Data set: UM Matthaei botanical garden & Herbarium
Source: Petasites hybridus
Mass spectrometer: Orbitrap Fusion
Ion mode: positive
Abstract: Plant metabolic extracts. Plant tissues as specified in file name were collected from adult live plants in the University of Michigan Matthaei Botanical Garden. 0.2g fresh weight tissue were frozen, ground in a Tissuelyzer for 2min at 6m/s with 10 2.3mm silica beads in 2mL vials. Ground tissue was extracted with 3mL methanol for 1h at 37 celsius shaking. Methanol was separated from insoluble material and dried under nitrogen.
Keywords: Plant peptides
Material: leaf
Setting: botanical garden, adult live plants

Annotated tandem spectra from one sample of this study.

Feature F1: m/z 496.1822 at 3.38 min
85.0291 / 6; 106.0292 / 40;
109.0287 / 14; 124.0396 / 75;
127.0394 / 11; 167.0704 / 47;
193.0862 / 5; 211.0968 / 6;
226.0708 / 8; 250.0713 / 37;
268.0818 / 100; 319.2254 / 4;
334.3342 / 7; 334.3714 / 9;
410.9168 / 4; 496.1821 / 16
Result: C23H30NO11+; most likely C23H29NO11 as [M+H]+. No structure assigned.
Chance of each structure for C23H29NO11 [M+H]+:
  COc1cc(CC(O)CO)cc(OC)c1OC1OC(COC(=O)c2cccnc2)C(O)C(O)C1O (in silico) (0.13)
  none of these (0.87)
Fragment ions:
  85.0291: C4H5O2+
  106.0292: C6H4NO+
  109.0287: C6H5O2+
  124.0396: C6H6NO2+
  127.0394: C6H7O3+
  167.0704: C9H11O3+
  193.0862: C11H13O3+
  211.0968: C11H15O4+
  226.0708: C10H12NO5+
  250.0713: C12H12NO5+
  268.0818: C12H14NO6+
  496.1821: C23H30NO11+ precursor

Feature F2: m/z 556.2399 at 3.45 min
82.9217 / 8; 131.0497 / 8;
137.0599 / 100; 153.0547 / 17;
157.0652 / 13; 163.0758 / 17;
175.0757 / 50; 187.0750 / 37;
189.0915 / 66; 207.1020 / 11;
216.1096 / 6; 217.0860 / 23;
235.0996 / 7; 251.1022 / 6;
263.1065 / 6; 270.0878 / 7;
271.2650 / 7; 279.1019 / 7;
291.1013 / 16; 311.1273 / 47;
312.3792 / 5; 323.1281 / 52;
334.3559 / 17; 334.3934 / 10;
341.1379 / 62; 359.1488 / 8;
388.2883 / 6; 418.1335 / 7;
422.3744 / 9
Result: Level 2: C26H34O12 | [M+NH4]+ | COc1cc(C(O)C2COC(c3ccc(OC4OC(CO)C(O)C(O)C4O)c(OC)c3)C2CO)ccc1O A positional isomer or stereoisomer could give the same spectrum.
Fragment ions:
  137.0599: C8H9O2+
  153.0547: C8H9O3+
  157.0652: C11H9O+
  163.0758: C10H11O2+
  175.0757: C11H11O2+
  187.0750: C12H11O2+
  189.0915: C12H13O2+
  207.1020: C12H15O3+
  217.0860: C13H13O3+
  279.1019: C18H15O3+
  291.1013: C19H15O3+

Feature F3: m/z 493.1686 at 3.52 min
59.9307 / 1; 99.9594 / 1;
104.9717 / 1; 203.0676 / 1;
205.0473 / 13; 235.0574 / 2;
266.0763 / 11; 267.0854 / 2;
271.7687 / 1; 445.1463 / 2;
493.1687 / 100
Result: C22H30NaO11+; most likely C22H30O11 as [M+Na]+. No structure assigned.
Chance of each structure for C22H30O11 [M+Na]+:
  COc1cc(C(O)C(CO)Oc2c(OC)cc(C(O)C(O)CO)cc2OC)cc(OC)c1O (in silico) (0.18)
  none of these (0.82)
Fragment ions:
  203.0676: C10H12NaO3+
  205.0473: C9H10NaO4+
  235.0574: C10H12NaO5+
  266.0763: C11H15NaO6+•
  267.0854: C11H16NaO6+
  445.1463: C21H26NaO9+ loss of CH4O2
  493.1687: C22H30NaO11+ precursor

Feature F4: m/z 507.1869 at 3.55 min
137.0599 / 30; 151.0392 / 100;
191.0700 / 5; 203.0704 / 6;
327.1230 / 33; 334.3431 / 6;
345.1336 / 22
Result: Composition C25H31O11+; not identified further.
Fragment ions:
  137.0599: C8H9O2+
  151.0392: C8H7O3+
  191.0700: C11H11O3+
  203.0704: C12H11O3+
  327.1230: C19H19O5+
  345.1336: C19H21O6+

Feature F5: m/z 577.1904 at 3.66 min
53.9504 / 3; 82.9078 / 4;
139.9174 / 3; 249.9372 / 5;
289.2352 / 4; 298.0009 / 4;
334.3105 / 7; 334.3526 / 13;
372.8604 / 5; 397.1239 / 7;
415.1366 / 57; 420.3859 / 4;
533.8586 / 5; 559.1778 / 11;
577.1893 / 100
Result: Composition C26H34NaO13+; not identified further.
Fragment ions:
  415.1366: C20H24NaO8+
  559.1778: C26H32NaO12+ loss of H2O
  577.1893: C26H34NaO13+ precursor

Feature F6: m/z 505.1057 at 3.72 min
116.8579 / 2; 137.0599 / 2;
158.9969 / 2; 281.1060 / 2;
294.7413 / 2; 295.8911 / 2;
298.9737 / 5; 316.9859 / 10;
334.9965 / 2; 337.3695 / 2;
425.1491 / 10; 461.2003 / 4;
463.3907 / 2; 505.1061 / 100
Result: No annotation.

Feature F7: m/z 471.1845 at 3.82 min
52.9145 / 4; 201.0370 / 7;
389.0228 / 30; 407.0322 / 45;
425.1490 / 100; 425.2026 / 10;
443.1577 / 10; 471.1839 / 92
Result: Unknown.

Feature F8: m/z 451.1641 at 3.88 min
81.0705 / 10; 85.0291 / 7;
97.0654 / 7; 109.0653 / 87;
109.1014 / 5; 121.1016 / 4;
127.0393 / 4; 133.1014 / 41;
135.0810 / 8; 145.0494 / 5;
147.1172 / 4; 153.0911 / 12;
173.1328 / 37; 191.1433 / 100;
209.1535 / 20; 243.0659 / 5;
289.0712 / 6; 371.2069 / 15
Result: C19H31O10S+; most likely C19H30O10S as [M+H]+. No structure assigned.
Fragment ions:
  81.0705: C6H9+
  85.0291: C4H5O2+
  97.0654: C6H9O+
  109.0653: C7H9O+
  109.1014: C8H13+
  121.1016: C9H13+
  127.0393: C6H7O3+
  133.1014: C10H13+
  135.0810: C9H11O+
  145.0494: C6H9O4+
  147.1172: C11H15+
  153.0911: C9H13O2+
  173.1328: C13H17+
  191.1433: C13H19O+
  209.1535: C13H21O2+
  243.0659: C14H11O4+
  371.2069: C19H31O7+ loss of SO3
